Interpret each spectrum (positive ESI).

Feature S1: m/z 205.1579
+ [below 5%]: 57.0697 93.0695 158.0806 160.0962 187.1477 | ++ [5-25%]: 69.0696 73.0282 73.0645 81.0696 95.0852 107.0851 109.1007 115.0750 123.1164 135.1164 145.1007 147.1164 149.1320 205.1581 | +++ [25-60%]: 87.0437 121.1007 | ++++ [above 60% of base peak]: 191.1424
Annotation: Composition C14H21O+; not identified further. Retention time: 1.6 min.
Peak assignments: 57.0697 C4H9+ | 69.0696 C5H9+ | 73.0645 C4H9O+ | 81.0696 C6H9+ | 95.0852 C7H11+ | 107.0851 C8H11+ loss of C6H10O | 109.1007 C8H13+ loss of C6H8O | 121.1007 C9H13+ loss of C5H8O | 123.1164 C9H15+ loss of C5H6O | 135.1164 C10H15+ loss of C4H6O | 145.1007 C11H13+ loss of C3H8O | 147.1164 C11H15+ loss of C3H6O | 149.1320 C11H17+ loss of C3H4O | 187.1477 C14H19+ loss of H2O | 191.1424 C13H19O+ loss of CH2 | 205.1581 C14H21O+ (precursor)

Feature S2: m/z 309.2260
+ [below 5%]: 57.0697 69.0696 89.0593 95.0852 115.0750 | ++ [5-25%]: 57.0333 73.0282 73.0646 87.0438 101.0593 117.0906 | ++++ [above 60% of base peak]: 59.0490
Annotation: C15H33O6+; most likely C15H32O6 as [M+H]+. No structure assigned. Retention time: 1.5 min.
Peak assignments: 57.0333 C3H5O+ | 57.0697 C4H9+ | 59.0490 C3H7O+ | 73.0282 C3H5O2+ | 73.0646 C4H9O+ | 87.0438 C4H7O2+ | 89.0593 C4H9O2+ | 101.0593 C5H9O2+ | 117.0906 C6H13O2+

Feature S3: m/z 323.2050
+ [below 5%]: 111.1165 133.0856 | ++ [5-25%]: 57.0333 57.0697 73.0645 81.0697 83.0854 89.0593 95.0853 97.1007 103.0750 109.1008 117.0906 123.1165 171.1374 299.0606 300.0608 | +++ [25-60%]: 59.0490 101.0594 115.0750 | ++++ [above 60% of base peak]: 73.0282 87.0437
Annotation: C15H31O7+; most likely C15H30O7 as [M+H]+. No structure assigned. Retention time: 1.5 min.
Peak assignments: 57.0333 C3H5O+ | 57.0697 C4H9+ | 59.0490 C3H7O+ | 73.0282 C3H5O2+ | 73.0645 C4H9O+ | 81.0697 C6H9+ | 83.0854 C6H11+ | 87.0437 C4H7O2+ | 89.0593 C4H9O2+ | 95.0853 C7H11+ | 97.1007 C7H13+ | 101.0594 C5H9O2+ | 103.0750 C5H11O2+ | 109.1008 C8H13+ | 111.1165 C8H15+ | 115.0750 C6H11O2+ | 117.0906 C6H13O2+ | 123.1165 C9H15+ | 133.0856 C6H13O3+ | 171.1374 C10H19O2+

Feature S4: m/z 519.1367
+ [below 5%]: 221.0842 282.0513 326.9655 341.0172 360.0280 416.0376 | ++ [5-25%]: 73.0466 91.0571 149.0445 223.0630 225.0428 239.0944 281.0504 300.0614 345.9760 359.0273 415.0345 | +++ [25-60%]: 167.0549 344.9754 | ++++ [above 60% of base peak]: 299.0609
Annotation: No annotation. Retention time: 1.6 min.

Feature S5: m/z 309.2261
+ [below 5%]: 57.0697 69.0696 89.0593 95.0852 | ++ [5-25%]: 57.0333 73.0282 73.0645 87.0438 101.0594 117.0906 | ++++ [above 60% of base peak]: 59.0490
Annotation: C15H33O6+; most likely C15H32O6 as [M+H]+. No structure assigned. Retention time: 1.5 min.
Peak assignments: 57.0333 C3H5O+ | 59.0490 C3H7O+ | 73.0282 C3H5O2+ | 73.0645 C4H9O+ | 87.0438 C4H7O2+ | 101.0594 C5H9O2+ | 117.0906 C6H13O2+

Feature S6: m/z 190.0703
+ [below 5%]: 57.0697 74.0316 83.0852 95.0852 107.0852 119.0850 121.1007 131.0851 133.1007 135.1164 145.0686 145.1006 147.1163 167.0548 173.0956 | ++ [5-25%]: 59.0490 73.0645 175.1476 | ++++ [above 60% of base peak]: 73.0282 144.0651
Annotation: C7H12NO5+; most likely C7H11NO5 as [M+H]+. No structure assigned. Retention time: 1.5 min.
Peak assignments: 59.0490 C3H7O+ | 73.0282 C3H5O2+ | 73.0645 C4H9O+ | 144.0651 C6H10NO3+ loss of CH2O2

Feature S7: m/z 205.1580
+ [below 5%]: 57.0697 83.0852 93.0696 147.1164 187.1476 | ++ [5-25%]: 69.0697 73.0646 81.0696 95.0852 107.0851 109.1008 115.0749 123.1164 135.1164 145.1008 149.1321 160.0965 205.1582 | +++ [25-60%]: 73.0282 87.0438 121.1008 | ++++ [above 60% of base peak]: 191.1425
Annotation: Composition C14H21O+; not identified further. Retention time: 1.5 min.
Peak assignments: 57.0697 C4H9+ | 69.0697 C5H9+ | 73.0646 C4H9O+ | 81.0696 C6H9+ | 93.0696 C7H9+ | 95.0852 C7H11+ | 107.0851 C8H11+ loss of C6H10O | 109.1008 C8H13+ loss of C6H8O | 121.1008 C9H13+ loss of C5H8O | 123.1164 C9H15+ loss of C5H6O | 135.1164 C10H15+ loss of C4H6O | 145.1008 C11H13+ loss of C3H8O | 147.1164 C11H15+ loss of C3H6O | 149.1321 C11H17+ loss of C3H4O | 187.1476 C14H19+ loss of H2O | 191.1425 C13H19O+ loss of CH2 | 205.1582 C14H21O+ (precursor)

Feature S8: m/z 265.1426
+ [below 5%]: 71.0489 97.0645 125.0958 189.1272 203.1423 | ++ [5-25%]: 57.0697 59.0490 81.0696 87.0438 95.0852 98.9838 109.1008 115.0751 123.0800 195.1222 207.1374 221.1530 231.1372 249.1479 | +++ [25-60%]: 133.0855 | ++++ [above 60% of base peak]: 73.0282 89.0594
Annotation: Composition C15H21O4+; not identified further. Retention time: 1.5 min.
Peak assignments: 57.0697 C4H9+ | 59.0490 C3H7O+ | 71.0489 C4H7O+ | 73.0282 C3H5O2+ | 81.0696 C6H9+ | 87.0438 C4H7O2+ | 95.0852 C7H11+ | 97.0645 C6H9O+ | 109.1008 C8H13+ | 115.0751 C6H11O2+ | 123.0800 C8H11O+ | 125.0958 C8H13O+ | 189.1272 C13H17O+ loss of C2H4O3 | 203.1423 C14H19O+ loss of CH2O3 | 207.1374 C13H19O2+ loss of C2H2O2 | 221.1530 C14H21O2+ loss of CO2

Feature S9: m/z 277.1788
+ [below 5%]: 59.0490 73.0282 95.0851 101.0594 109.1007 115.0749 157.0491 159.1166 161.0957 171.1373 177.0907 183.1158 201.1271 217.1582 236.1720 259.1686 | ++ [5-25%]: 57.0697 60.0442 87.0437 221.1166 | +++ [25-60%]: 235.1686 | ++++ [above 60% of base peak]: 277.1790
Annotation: Composition C17H25O3+; not identified further. Retention time: 1.5 min.
Peak assignments: 57.0697 C4H9+ | 59.0490 C3H7O+ | 73.0282 C3H5O2+ | 87.0437 C4H7O2+ | 109.1007 C8H13+ | 115.0749 C6H11O2+ | 159.1166 C12H15+ | 161.0957 C11H13O+ | 183.1158 C14H15+ loss of C3H10O3 | 221.1166 C13H17O3+ loss of C4H8 | 235.1686 C15H23O2+ loss of C2H2O | 277.1790 C17H25O3+ (precursor)

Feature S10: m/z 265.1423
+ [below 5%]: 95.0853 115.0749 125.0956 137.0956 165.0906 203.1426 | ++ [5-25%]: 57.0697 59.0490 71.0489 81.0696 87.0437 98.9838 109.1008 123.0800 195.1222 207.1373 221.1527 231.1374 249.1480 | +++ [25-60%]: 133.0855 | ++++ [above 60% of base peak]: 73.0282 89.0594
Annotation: Composition C15H21O4+; not identified further. Retention time: 1.5 min.
Peak assignments: 57.0697 C4H9+ | 59.0490 C3H7O+ | 71.0489 C4H7O+ | 73.0282 C3H5O2+ | 81.0696 C6H9+ | 87.0437 C4H7O2+ | 95.0853 C7H11+ | 109.1008 C8H13+ | 115.0749 C6H11O2+ | 123.0800 C8H11O+ | 125.0956 C8H13O+ | 165.0906 C10H13O2+ | 207.1373 C13H19O2+ loss of C2H2O2 | 221.1527 C14H21O2+ loss of CO2

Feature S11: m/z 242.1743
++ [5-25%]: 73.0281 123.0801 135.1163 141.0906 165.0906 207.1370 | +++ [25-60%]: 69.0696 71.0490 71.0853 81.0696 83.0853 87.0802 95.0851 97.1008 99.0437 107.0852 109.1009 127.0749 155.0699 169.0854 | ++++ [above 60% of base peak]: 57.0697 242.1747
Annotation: Composition C13H24NO3+; not identified further. Retention time: 1.5 min.
Peak assignments: 57.0697 C4H9+ | 69.0696 C5H9+ | 71.0490 C4H7O+ | 71.0853 C5H11+ | 73.0281 C3H5O2+ | 81.0696 C6H9+ | 83.0853 C6H11+ | 87.0802 C5H11O+ | 95.0851 C7H11+ | 97.1008 C7H13+ | 99.0437 C5H7O2+ | 107.0852 C8H11+ | 109.1009 C8H13+ | 123.0801 C8H11O+ | 127.0749 C7H11O2+ | 135.1163 C10H15+ | 141.0906 C8H13O2+ | 155.0699 C8H11O3+ loss of C5H13N | 165.0906 C10H13O2+ loss of C3H11NO | 169.0854 C9H13O3+ loss of C4H11N | 207.1370 C13H19O2+ loss of H2O + NH3 | 242.1747 C13H24NO3+ (precursor)

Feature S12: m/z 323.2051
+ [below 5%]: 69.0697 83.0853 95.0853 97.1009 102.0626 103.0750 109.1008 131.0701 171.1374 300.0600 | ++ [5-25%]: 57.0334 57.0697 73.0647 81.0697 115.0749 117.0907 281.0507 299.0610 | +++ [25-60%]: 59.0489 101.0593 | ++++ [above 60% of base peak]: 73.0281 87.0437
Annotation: C15H31O7+; most likely C15H30O7 as [M+H]+. No structure assigned. Retention time: 1.6 min.
Peak assignments: 57.0334 C3H5O+ | 57.0697 C4H9+ | 59.0489 C3H7O+ | 69.0697 C5H9+ | 73.0281 C3H5O2+ | 73.0647 C4H9O+ | 81.0697 C6H9+ | 83.0853 C6H11+ | 87.0437 C4H7O2+ | 95.0853 C7H11+ | 97.1009 C7H13+ | 101.0593 C5H9O2+ | 103.0750 C5H11O2+ | 109.1008 C8H13+ | 115.0749 C6H11O2+ | 117.0907 C6H13O2+ | 131.0701 C6H11O3+ | 171.1374 C10H19O2+

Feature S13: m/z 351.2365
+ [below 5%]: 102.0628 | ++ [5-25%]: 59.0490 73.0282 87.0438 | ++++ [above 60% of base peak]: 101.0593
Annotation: C17H35O7+; most likely C17H34O7 as [M+H]+. No structure assigned. Retention time: 1.6 min.
Peak assignments: 59.0490 C3H7O+ | 73.0282 C3H5O2+ | 87.0438 C4H7O2+ | 101.0593 C5H9O2+

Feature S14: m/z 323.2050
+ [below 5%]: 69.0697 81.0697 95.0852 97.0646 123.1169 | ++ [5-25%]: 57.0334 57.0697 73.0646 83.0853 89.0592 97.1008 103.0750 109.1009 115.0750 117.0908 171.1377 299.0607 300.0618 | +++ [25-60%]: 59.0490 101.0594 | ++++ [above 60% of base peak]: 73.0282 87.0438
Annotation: C15H31O7+; most likely C15H30O7 as [M+H]+. No structure assigned. Retention time: 1.5 min.
Peak assignments: 57.0334 C3H5O+ | 57.0697 C4H9+ | 59.0490 C3H7O+ | 69.0697 C5H9+ | 73.0282 C3H5O2+ | 73.0646 C4H9O+ | 81.0697 C6H9+ | 83.0853 C6H11+ | 87.0438 C4H7O2+ | 89.0592 C4H9O2+ | 95.0852 C7H11+ | 97.0646 C6H9O+ | 97.1008 C7H13+ | 101.0594 C5H9O2+ | 103.0750 C5H11O2+ | 109.1009 C8H13+ | 115.0750 C6H11O2+ | 117.0908 C6H13O2+ | 171.1377 C10H19O2+

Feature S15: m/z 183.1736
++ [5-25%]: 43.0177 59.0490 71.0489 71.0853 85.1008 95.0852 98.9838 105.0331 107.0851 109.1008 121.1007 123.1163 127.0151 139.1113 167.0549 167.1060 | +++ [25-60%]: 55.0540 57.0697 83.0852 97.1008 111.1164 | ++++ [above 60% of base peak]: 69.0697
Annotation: C12H23O+; most likely C12H22O as [M+H]+. No structure assigned. Retention time: 1.5 min.
Peak assignments: 43.0177 C2H3O+ | 55.0540 C4H7+ | 57.0697 C4H9+ | 59.0490 C3H7O+ | 69.0697 C5H9+ | 71.0489 C4H7O+ | 71.0853 C5H11+ | 83.0852 C6H11+ | 85.1008 C6H13+ loss of C6H10O | 95.0852 C7H11+ loss of C5H12O | 97.1008 C7H13+ loss of C5H10O | 109.1008 C8H13+ loss of C4H10O | 111.1164 C8H15+ loss of C4H8O | 121.1007 C9H13+ loss of C3H10O | 123.1163 C9H15+ loss of C3H8O | 139.1113 C9H15O+ loss of C3H8

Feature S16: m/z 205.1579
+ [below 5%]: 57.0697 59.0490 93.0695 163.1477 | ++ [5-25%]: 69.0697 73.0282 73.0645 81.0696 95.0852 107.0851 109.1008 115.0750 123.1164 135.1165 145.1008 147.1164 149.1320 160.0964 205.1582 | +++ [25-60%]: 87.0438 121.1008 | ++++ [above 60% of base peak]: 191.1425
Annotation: Composition C14H21O+; not identified further. Retention time: 1.5 min.
Peak assignments: 57.0697 C4H9+ | 69.0697 C5H9+ | 73.0645 C4H9O+ | 81.0696 C6H9+ | 93.0695 C7H9+ | 95.0852 C7H11+ | 107.0851 C8H11+ loss of C6H10O | 109.1008 C8H13+ loss of C6H8O | 121.1008 C9H13+ loss of C5H8O | 123.1164 C9H15+ loss of C5H6O | 135.1165 C10H15+ loss of C4H6O | 145.1008 C11H13+ loss of C3H8O | 147.1164 C11H15+ loss of C3H6O | 149.1320 C11H17+ loss of C3H4O | 163.1477 C12H19+ loss of C2H2O | 191.1425 C13H19O+ loss of CH2 | 205.1582 C14H21O+ (precursor)

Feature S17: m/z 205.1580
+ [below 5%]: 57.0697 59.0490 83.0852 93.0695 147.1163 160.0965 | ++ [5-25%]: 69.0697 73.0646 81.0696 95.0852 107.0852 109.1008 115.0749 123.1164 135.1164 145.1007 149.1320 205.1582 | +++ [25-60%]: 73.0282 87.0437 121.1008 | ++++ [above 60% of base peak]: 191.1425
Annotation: Composition C14H21O+; not identified further. Retention time: 1.5 min.
Peak assignments: 57.0697 C4H9+ | 69.0697 C5H9+ | 73.0646 C4H9O+ | 81.0696 C6H9+ | 93.0695 C7H9+ | 95.0852 C7H11+ | 107.0852 C8H11+ loss of C6H10O | 109.1008 C8H13+ loss of C6H8O | 121.1008 C9H13+ loss of C5H8O | 123.1164 C9H15+ loss of C5H6O | 135.1164 C10H15+ loss of C4H6O | 145.1007 C11H13+ loss of C3H8O | 147.1163 C11H15+ loss of C3H6O | 149.1320 C11H17+ loss of C3H4O | 191.1425 C13H19O+ loss of CH2 | 205.1582 C14H21O+ (precursor)

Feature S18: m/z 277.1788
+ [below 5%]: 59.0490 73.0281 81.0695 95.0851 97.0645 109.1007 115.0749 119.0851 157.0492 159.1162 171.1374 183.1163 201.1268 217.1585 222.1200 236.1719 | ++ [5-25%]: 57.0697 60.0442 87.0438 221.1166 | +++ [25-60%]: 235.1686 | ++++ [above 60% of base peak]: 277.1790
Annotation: Composition C17H25O3+; not identified further. Retention time: 1.6 min.
Peak assignments: 57.0697 C4H9+ | 59.0490 C3H7O+ | 73.0281 C3H5O2+ | 87.0438 C4H7O2+ | 95.0851 C7H11+ | 115.0749 C6H11O2+ | 159.1162 C12H15+ | 171.1374 C10H19O2+ | 183.1163 C14H15+ loss of C3H10O3 | 221.1166 C13H17O3+ loss of C4H8 | 235.1686 C15H23O2+ loss of C2H2O | 277.1790 C17H25O3+ (precursor)

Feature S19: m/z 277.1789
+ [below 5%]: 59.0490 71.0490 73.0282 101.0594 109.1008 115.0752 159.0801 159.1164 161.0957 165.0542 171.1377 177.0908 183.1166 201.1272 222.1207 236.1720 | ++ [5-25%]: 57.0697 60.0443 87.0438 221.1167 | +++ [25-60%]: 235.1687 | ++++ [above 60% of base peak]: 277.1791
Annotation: Composition C17H25O3+; not identified further. Retention time: 1.6 min.
Peak assignments: 57.0697 C4H9+ | 59.0490 C3H7O+ | 73.0282 C3H5O2+ | 87.0438 C4H7O2+ | 109.1008 C8H13+ | 115.0752 C6H11O2+ | 159.0801 C11H11O+ | 159.1164 C12H15+ | 171.1377 C10H19O2+ | 177.0908 C11H13O2+ | 183.1166 C14H15+ loss of C3H10O3 | 221.1167 C13H17O3+ loss of C4H8 | 235.1687 C15H23O2+ loss of C2H2O | 277.1791 C17H25O3+ (precursor)

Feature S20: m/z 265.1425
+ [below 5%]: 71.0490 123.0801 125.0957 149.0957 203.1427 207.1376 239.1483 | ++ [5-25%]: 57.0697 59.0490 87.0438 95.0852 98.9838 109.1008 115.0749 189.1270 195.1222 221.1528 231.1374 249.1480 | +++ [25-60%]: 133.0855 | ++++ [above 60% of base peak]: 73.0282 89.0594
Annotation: Composition C15H21O4+; not identified further. Retention time: 1.5 min.
Peak assignments: 57.0697 C4H9+ | 59.0490 C3H7O+ | 71.0490 C4H7O+ | 73.0282 C3H5O2+ | 87.0438 C4H7O2+ | 95.0852 C7H11+ | 109.1008 C8H13+ | 115.0749 C6H11O2+ | 123.0801 C8H11O+ | 125.0957 C8H13O+ | 149.0957 C10H13O+ | 189.1270 C13H17O+ loss of C2H4O3 | 203.1427 C14H19O+ loss of CH2O3 | 207.1376 C13H19O2+ loss of C2H2O2 | 221.1528 C14H21O2+ loss of CO2

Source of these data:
Sample origin: Archangium primigenium
MS platform: Orbitrap Fusion
Run details: method: Orbitrap Fusion
Project: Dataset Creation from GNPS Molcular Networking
Keywords: Archangium
MassIVE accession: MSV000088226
